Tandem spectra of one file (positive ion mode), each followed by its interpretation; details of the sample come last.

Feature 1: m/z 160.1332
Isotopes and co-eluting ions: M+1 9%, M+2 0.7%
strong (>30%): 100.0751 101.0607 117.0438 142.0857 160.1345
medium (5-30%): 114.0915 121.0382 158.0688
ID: The ion is C8H18NO2+. Estimated probability 1.00. Retention time: 0.8 min. CE 15.
Peak assignments: 160.1345 = C8H18NO2+ (precursor) | 114.0915 = C6H12NO+ | 101.0607 = C5H9O2+ | 100.0751 = C5H10NO+

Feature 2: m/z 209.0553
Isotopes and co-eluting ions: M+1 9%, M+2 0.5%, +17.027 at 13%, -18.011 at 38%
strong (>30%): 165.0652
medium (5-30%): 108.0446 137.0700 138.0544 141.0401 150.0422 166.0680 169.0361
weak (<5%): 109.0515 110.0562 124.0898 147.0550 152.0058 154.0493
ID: C9H9N2O4+; most likely C9H8N2O4 as [M+H]+. No structure assigned. Estimated probability 0.71. Retention time: 0.8 min. CE 15.
Peak assignments: 165.0652 = C8H9N2O2+ | 147.0550 = C8H7N2O+ | 138.0544 = C7H8NO2+ | 137.0700 = C7H9N2O+ | 108.0446 = C6H6NO+

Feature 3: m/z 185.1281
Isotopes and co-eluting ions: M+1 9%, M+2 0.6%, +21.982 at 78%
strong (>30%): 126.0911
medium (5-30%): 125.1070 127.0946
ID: The ion is C9H17N2O2+. Estimated probability 0.99. Retention time: 1.9 min. CE 15.
Structure candidates for C9H16N2O2 [M+H]+, most likely first: N-[3-(2-oxopyrrolidin-1-yl)propyl]acetamide, CC(=O)NCCCN1CCCC1=O, p=0.46 | none of these, p=0.54
Peak assignments: 126.0911 = C7H12NO+ | 125.1070 = C7H13N2+

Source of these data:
MS platform: Waters SYNAPT G2-S
